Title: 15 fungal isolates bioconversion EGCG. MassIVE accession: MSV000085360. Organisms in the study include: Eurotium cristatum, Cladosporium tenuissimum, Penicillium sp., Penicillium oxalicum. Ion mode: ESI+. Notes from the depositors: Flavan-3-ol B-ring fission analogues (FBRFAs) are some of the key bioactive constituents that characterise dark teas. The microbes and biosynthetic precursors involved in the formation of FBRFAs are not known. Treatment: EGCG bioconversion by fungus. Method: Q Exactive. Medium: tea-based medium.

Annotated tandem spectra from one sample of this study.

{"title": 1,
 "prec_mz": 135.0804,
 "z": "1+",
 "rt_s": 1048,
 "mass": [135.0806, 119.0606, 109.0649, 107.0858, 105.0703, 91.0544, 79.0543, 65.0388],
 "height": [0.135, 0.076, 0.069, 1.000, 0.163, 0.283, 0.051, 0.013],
 "ann": ["C9H11O+ precursor", "", "C7H9O+ loss of C2H2", "C8H11+ loss of CO", "C8H9+ loss of CH2O", "C7H7+ loss of C2H4O", "C6H7+ loss of C3H4O", ""]}
Assignment: The ion is C9H11O+. Likely class: Benzene and substituted derivatives. Estimated probability 1.00.

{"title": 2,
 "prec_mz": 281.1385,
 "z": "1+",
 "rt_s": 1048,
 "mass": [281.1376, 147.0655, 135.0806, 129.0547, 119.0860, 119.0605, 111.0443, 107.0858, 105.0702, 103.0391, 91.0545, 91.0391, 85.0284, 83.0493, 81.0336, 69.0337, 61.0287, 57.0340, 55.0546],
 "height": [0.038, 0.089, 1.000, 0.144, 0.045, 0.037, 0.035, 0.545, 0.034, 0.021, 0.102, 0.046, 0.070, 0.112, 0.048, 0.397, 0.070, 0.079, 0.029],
 "ann": ["C15H21O5+ precursor", "C6H11O4+", "C9H11O+", "C6H9O3+", "C9H11+", "", "", "C8H11+", "", "", "C7H7+", "C3H7O3+", "C4H5O2+", "C5H7O+", "C5H5O+", "C4H5O+", "C2H5O2+", "C3H5O+", ""]}
Assignment: The ion is C15H21O5+. Estimated probability 1.00.
Possible structures for C15H22O6 [M+H-H2O]+ (probability): 0.27 Cc1ccc(C2OC(CO)C(O)C(C(O)CO)O2)cc1C | 0.09 Cc1ccc(C2OCC(O)C(C(O)C(O)CO)O2)cc1C | 0.07 Cc1ccc(C2OCC(O)C(C(O)C(O)CO)O2)c(C)c1 | 0.57 none of these

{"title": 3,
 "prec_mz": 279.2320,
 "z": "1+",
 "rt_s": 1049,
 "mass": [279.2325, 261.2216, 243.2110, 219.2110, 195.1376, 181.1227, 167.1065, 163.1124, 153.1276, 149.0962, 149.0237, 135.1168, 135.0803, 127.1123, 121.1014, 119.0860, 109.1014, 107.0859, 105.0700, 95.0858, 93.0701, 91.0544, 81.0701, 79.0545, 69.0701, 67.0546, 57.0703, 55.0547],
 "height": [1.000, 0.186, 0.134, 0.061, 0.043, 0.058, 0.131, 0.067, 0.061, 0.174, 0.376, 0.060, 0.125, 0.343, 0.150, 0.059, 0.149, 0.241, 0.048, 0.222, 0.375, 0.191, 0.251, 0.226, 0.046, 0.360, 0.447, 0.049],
 "ann": ["C18H31O2+ precursor", "C18H29O+ loss of H2O", "C18H27+ loss of 2 H2O", "C16H27+ loss of C2H4O2", "C12H19O2+ loss of C6H12", "C11H17O2+ loss of C7H14", "C10H15O2+", "C11H15O+", "C10H17O+", "C10H13O+", "", "C10H15+", "C9H11O+", "C8H15O+", "C9H13+", "C9H11+", "C8H13+", "C8H11+", "C8H9+", "C7H11+", "C7H9+", "C7H7+", "C6H9+", "C6H7+", "C5H9+", "C5H7+", "C4H9+", "C4H7+"]}
Assignment: The ion is C18H31O2+. Likely class: Fatty Acyls. Estimated probability 1.00.

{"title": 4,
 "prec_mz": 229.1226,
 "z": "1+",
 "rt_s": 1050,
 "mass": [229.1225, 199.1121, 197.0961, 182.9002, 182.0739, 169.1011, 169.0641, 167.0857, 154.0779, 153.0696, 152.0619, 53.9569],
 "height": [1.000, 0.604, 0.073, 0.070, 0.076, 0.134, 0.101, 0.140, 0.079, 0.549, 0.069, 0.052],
 "ann": ["C15H17O2+ precursor", "C14H15O+ loss of CH2O", "C14H13O+ loss of CH4O", "", "C13H10O+•", "C13H13+ loss of C2H4O2", "", "C13H11+ loss of C2H6O2", "C12H10+•", "C12H9+ loss of C3H8O2", "C12H8+•", ""]}
Assignment: The ion is C15H17O2+. Estimated probability 1.00.

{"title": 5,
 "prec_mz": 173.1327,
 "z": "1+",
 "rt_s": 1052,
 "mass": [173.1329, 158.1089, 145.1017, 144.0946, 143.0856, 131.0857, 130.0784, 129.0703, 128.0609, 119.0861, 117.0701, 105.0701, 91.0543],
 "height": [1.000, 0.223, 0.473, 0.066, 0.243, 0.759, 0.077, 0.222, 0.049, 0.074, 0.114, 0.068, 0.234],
 "ann": ["C13H17+ precursor", "C12H14+•", "C11H13+ loss of C2H4", "", "C11H11+ loss of C2H6", "C10H11+ loss of C3H6", "C10H10+•", "C10H9+ loss of C3H8", "", "C9H11+ loss of C4H6", "C9H9+ loss of C4H8", "C8H9+ loss of C5H8", "C7H7+ loss of C6H10"]}
Assignment: The ion is C13H17+. Estimated probability 1.00.

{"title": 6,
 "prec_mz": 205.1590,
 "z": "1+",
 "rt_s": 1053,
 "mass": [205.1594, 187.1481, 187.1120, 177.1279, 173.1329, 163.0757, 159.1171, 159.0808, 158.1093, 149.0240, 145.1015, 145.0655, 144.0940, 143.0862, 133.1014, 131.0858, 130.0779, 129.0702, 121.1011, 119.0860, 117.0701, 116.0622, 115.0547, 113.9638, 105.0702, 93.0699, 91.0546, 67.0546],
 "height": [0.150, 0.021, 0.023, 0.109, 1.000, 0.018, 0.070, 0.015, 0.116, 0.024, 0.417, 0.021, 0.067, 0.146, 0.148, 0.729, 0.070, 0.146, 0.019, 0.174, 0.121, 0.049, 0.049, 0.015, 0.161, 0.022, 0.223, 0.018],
 "ann": ["C14H21O+ precursor", "", "", "C12H17O+ loss of C2H4", "C13H17+ loss of CH4O", "", "C12H15+ loss of C2H6O", "", "C12H14+•", "", "C11H13+ loss of C3H8O", "", "", "C11H11+ loss of C3H10O", "C10H13+ loss of C4H8O", "C10H11+ loss of C4H10O", "", "", "", "C9H11+ loss of C5H10O", "C9H9+ loss of C5H12O", "", "", "", "C8H9+", "", "C7H7+", ""]}
Assignment: The ion is C14H21O+. Estimated probability 1.00.

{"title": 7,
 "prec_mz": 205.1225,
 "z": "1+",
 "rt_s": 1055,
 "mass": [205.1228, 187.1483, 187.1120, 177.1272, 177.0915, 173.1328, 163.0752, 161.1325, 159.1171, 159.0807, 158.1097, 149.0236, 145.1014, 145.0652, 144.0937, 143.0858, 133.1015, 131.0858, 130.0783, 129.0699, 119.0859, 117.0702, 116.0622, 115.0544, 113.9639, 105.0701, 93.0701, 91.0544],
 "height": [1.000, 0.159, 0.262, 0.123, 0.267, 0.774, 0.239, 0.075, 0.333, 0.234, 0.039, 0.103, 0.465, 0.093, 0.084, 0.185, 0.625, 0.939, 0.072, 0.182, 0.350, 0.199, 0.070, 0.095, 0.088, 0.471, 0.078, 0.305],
 "ann": ["C13H17O2+ precursor", "", "C13H15O+ loss of H2O", "C12H17O+ loss of CO", "C11H13O2+ loss of C2H4", "", "C10H11O2+ loss of C3H6", "C12H17+ loss of CO2", "C12H15+ loss of CH2O2", "C11H11O+ loss of C2H6O", "", "", "C11H13+ loss of C2H4O2", "C10H9O+ loss of C3H8O", "", "C11H11+ loss of C2H6O2", "C10H13+ loss of C3H4O2", "C10H11+ loss of C3H6O2", "", "C10H9+ loss of C3H8O2", "C9H11+ loss of C4H6O2", "C9H9+ loss of C4H8O2", "", "C9H7+ loss of C4H10O2", "", "C8H9+", "C7H9+", "C7H7+"]}
Assignment: The ion is C13H17O2+. Estimated probability 1.00.

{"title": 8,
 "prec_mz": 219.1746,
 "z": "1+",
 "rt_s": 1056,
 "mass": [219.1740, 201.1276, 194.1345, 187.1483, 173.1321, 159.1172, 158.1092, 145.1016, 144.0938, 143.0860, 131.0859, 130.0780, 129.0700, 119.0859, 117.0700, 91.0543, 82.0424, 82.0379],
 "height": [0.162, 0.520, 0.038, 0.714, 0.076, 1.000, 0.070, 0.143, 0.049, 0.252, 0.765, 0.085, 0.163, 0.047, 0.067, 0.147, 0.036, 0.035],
 "ann": ["C15H23O+ precursor", "", "", "C14H19+ loss of CH4O", "C13H17+ loss of C2H6O", "C12H15+ loss of C3H8O", "", "C11H13+ loss of C4H10O", "", "", "C10H11+ loss of C5H12O", "", "", "C9H11+", "C9H9+", "C7H7+", "", ""]}
Assignment: The ion is C15H23O+. Estimated probability 1.00.

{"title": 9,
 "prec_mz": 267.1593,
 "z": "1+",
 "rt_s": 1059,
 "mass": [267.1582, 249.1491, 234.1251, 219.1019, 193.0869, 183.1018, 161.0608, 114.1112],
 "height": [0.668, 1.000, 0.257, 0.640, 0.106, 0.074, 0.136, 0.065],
 "ann": ["C15H23O4+ precursor", "C15H21O3+ loss of H2O", "C14H18O3+•", "C13H15O3+ loss of C2H8O", "C11H13O3+ loss of C4H10O", "C10H15O3+ loss of C5H8O", "", ""]}
Assignment: Likely formula C15H22O4 ([M+H]+, ion C15H23O4+). Estimated probability 0.85.
Possible structures for C15H22O4 [M+H]+ (probability): 0.10 Chartabomone, CCC(C)C(=O)c1c(O)c(C)c(OC)c(C)c1OC | 0.05 Dichotomone, CCC(C)C(=O)c1c(OC)c(C)c(O)c(C)c1OC | 0.85 none of these

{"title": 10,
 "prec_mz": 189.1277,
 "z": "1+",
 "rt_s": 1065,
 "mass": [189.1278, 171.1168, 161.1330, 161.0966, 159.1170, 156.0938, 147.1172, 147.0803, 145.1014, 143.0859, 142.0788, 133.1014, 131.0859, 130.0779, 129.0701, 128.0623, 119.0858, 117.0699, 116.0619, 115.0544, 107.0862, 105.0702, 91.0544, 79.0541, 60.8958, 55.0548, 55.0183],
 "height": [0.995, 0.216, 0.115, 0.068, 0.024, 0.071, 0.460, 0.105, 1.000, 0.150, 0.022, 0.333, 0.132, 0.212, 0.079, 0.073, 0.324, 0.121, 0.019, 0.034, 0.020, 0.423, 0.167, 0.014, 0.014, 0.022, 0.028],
 "ann": ["C13H17O+ precursor", "C13H15+ loss of H2O", "C12H17+ loss of CO", "C11H13O+ loss of C2H4", "", "", "C11H15+ loss of C2H2O", "C10H11O+ loss of C3H6", "C11H13+ loss of C2H4O", "C11H11+ loss of C2H6O", "", "C10H13+ loss of C3H4O", "C10H11+ loss of C3H6O", "C10H10+•", "C10H9+ loss of C3H8O", "", "C9H11+ loss of C4H6O", "C9H9+ loss of C4H8O", "", "", "", "C8H9+ loss of C5H8O", "C7H7+ loss of C6H10O", "", "", "", ""]}
Assignment: The ion is C13H17O+. Estimated probability 1.00.

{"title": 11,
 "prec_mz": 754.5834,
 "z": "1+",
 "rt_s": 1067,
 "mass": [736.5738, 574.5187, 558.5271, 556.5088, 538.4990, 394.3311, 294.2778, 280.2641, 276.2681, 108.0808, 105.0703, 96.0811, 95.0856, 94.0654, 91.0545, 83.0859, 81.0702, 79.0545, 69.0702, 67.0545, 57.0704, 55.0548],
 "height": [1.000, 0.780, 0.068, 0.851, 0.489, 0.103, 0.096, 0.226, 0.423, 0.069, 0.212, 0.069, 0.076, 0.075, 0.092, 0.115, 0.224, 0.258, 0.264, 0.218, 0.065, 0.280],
 "ann": ["C43H78NO8+ loss of H2O", "", "C37H68NO2+", "C37H66NO2+", "", "", "", "C18H34NO+", "", "C7H10N+", "C8H9+", "C6H10N+", "C7H11+", "C6H8N+", "C7H7+", "C6H11+", "C6H9+", "C6H7+", "C5H9+", "C5H7+", "C4H9+", "C4H7+"]}
Assignment: [M+H]+ of HexCer 37:3;O3, C43H79NO9. Estimated probability 0.92.

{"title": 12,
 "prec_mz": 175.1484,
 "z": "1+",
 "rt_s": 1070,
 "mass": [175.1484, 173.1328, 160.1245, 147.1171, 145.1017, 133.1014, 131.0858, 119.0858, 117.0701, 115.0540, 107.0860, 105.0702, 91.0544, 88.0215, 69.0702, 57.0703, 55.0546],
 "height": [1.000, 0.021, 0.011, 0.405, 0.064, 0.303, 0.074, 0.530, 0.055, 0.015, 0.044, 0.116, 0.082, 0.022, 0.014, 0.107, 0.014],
 "ann": ["C13H19+ precursor", "", "", "C11H15+ loss of C2H4", "C11H13+ loss of C2H6", "C10H13+ loss of C3H6", "C10H11+ loss of C3H8", "C9H11+ loss of C4H8", "C9H9+ loss of C4H10", "", "C8H11+ loss of C5H8", "C8H9+ loss of C5H10", "C7H7+ loss of C6H12", "", "", "C4H9+", ""]}
Assignment: The ion is C13H19+. Estimated probability 1.00.

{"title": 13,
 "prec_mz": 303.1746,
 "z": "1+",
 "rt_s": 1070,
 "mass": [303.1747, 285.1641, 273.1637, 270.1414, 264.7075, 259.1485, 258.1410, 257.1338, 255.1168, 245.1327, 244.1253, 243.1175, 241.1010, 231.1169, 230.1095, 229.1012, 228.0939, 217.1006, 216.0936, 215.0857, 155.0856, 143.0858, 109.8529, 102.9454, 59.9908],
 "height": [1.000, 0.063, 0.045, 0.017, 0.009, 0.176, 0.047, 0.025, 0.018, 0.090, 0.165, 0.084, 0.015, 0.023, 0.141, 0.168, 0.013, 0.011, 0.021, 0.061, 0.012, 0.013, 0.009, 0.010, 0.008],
 "ann": ["C22H23O+ precursor", "C22H21+ loss of H2O", "C21H21+ loss of CH2O", "", "", "C20H19+ loss of C2H4O", "C20H18+•", "C20H17+ loss of C2H6O", "C20H15+ loss of C2H8O", "C19H17+ loss of C3H6O", "C19H16+•", "C19H15+ loss of C3H8O", "C19H13+ loss of C3H10O", "C18H15+ loss of C4H8O", "C18H14+•", "C18H13+ loss of C4H10O", "", "", "C17H12+•", "C17H11+ loss of C5H12O", "C12H11+", "C11H11+", "", "", ""]}
Assignment: The ion is C22H23O+. Estimated probability 0.98.

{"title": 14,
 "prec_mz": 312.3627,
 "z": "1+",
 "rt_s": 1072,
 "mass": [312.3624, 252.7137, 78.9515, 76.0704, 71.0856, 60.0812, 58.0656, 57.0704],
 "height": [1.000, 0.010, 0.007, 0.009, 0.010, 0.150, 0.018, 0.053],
 "ann": ["C21H46N+ precursor", "", "", "", "C5H11+", "C3H10N+", "C3H8N+", "C4H9+"]}
Assignment: The ion is C21H46N+. Likely class: Organonitrogen compounds. Estimated probability 1.00.

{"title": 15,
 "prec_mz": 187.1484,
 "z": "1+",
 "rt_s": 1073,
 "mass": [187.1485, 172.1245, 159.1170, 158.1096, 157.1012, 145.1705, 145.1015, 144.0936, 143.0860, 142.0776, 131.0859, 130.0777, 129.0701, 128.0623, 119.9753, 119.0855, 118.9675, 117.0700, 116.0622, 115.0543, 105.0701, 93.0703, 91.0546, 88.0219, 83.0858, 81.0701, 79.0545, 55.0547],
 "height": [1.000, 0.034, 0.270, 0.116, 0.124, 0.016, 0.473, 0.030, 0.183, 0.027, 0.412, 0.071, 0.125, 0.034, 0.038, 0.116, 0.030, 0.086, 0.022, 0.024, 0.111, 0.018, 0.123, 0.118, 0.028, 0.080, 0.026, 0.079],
 "ann": ["C14H19+ precursor", "", "C12H15+ loss of C2H4", "C12H14+•", "C12H13+ loss of C2H6", "", "C11H13+ loss of C3H6", "", "C11H11+ loss of C3H8", "", "C10H11+ loss of C4H8", "C10H10+•", "C10H9+ loss of C4H10", "", "", "C9H11+ loss of C5H8", "", "C9H9+ loss of C5H10", "", "C9H7+ loss of C5H12", "C8H9+ loss of C6H10", "", "C7H7+ loss of C7H12", "", "C6H11+", "C6H9+", "C6H7+", "C4H7+"]}
Assignment: The ion is C14H19+. Estimated probability 0.99.

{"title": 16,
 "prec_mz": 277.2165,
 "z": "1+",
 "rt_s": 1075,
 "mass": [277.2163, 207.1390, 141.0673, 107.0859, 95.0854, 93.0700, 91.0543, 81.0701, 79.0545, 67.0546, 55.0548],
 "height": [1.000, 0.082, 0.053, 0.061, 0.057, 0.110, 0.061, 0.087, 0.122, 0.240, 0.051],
 "ann": ["C18H29O2+ precursor", "C13H19O2+ loss of C5H10", "", "C8H11+", "C7H11+", "C7H9+", "C7H7+", "C6H9+", "C6H7+", "C5H7+", "C4H7+"]}
Assignment: The ion is C18H29O2+. Estimated probability 1.00.

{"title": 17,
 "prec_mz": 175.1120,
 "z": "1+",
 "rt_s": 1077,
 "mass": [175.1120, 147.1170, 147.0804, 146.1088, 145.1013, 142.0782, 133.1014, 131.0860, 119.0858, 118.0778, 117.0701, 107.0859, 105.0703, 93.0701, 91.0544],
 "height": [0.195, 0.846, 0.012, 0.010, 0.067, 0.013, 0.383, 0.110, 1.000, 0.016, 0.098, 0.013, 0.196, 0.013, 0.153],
 "ann": ["C12H15O+ precursor", "C11H15+ loss of CO", "", "", "C11H13+ loss of CH2O", "", "C10H13+ loss of C2H2O", "C10H11+ loss of C2H4O", "C9H11+ loss of C3H4O", "", "C9H9+ loss of C3H6O", "", "C8H9+ loss of C4H6O", "", "C7H7+ loss of C5H8O"]}
Assignment: The ion is C12H15O+. Estimated probability 1.00.

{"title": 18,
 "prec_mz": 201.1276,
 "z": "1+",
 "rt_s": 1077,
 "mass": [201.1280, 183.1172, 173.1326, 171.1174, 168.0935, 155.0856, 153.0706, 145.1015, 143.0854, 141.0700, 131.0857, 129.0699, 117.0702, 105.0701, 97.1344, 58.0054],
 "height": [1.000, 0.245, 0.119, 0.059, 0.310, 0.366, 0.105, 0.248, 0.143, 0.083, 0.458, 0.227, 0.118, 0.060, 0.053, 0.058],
 "ann": ["C14H17O+ precursor", "C14H15+ loss of H2O", "C13H17+ loss of CO", "C13H15+ loss of CH2O", "C13H12+•", "C12H11+ loss of C2H6O", "C12H9+ loss of C2H8O", "C11H13+ loss of C3H4O", "C11H11+ loss of C3H6O", "C11H9+ loss of C3H8O", "C10H11+ loss of C4H6O", "C10H9+ loss of C4H8O", "C9H9+ loss of C5H8O", "C8H9+ loss of C6H8O", "", ""]}
Assignment: The ion is C14H17O+. Estimated probability 0.99.

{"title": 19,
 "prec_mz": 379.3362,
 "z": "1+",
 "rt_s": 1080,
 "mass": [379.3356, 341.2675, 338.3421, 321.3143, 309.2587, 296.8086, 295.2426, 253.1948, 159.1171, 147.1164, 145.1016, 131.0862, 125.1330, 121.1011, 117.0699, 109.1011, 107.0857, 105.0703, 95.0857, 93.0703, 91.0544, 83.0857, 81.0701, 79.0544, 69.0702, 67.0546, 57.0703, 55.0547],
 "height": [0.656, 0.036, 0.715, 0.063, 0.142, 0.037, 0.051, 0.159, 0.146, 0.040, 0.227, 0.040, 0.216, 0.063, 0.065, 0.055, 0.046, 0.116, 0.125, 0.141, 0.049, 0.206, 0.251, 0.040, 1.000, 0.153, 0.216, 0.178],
 "ann": ["C28H43+ precursor", "", "", "", "C23H33+ loss of C5H10", "", "C22H31+ loss of C6H12", "C19H25+", "C12H15+", "C11H15+", "C11H13+", "", "C9H17+", "C9H13+", "C9H9+", "C8H13+", "C8H11+", "C8H9+", "C7H11+", "C7H9+", "C7H7+", "C6H11+", "C6H9+", "", "C5H9+", "C5H7+", "C4H9+", "C4H7+"]}
Assignment: The ion is C28H43+. Likely class: Steroids and steroid derivatives. Estimated probability 0.91.

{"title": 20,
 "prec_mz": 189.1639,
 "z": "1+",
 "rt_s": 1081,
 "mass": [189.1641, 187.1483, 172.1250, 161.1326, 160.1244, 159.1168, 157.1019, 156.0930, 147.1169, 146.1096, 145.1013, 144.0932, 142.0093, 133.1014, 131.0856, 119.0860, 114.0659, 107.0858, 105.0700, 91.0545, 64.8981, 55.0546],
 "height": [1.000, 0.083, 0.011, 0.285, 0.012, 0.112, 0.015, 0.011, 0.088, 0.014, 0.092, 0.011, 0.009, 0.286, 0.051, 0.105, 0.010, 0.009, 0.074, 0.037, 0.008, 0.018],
 "ann": ["C14H21+ precursor", "", "", "C12H17+ loss of C2H4", "", "C12H15+ loss of C2H6", "", "", "C11H15+ loss of C3H6", "", "C11H13+ loss of C3H8", "", "", "C10H13+ loss of C4H8", "C10H11+ loss of C4H10", "C9H11+ loss of C5H10", "", "", "C8H9+ loss of C6H12", "C7H7+ loss of C7H14", "", "C4H7+"]}
Assignment: The ion is C14H21+. Estimated probability 1.00.

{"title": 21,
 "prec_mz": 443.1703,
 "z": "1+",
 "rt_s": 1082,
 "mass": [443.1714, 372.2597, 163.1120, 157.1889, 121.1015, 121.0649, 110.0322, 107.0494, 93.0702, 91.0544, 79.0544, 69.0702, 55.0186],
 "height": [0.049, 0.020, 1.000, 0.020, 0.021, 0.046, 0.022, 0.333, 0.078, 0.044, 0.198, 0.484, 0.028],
 "ann": ["C24H27O8+ precursor", "", "C11H15O+", "", "", "C8H9O+", "", "C7H7O+", "C7H9+", "C7H7+", "C6H7+", "C5H9+", ""]}
Assignment: Best formula C24H26O8 as [M+H]+; not identified further.

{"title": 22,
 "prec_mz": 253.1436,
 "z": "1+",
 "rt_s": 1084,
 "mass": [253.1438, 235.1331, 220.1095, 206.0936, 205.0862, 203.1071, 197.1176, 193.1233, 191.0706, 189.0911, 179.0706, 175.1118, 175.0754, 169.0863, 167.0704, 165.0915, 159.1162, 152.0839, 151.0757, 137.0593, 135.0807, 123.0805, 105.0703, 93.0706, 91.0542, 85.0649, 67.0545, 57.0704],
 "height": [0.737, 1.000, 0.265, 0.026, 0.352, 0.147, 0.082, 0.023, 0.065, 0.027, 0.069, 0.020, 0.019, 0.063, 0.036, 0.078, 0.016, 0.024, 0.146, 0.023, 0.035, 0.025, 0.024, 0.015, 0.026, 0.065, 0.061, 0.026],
 "ann": ["C14H21O4+ precursor", "C14H19O3+ loss of H2O", "C13H16O3+•", "", "C12H13O3+ loss of C2H8O", "C13H15O2+ loss of CH6O2", "C11H17O3+ loss of C3H4O", "", "C11H11O3+ loss of C3H10O", "", "C10H11O3+ loss of C4H10O", "", "", "C9H13O3+ loss of C5H8O", "", "C10H13O2+ loss of C4H8O2", "", "", "C9H11O2+", "", "", "", "", "", "", "C5H9O+", "C5H7+", ""]}
Assignment: Likely formula C14H20O4 ([M+H]+, ion C14H21O4+). Likely class: Organooxygen compounds. Estimated probability 0.98.
Possible structures for C14H20O4 [M+H]+ (probability): 0.10 CCC(C)C(=O)c1c(O)c(C)c(O)c(C)c1OC | 0.08 CCC(C)C(=O)c1c(O)c(C)c(OC)c(C)c1O | 0.03 CCC(C)C(=O)c1c(OC)cc(OC)c(C)c1O (in silico) | 0.79 none of these
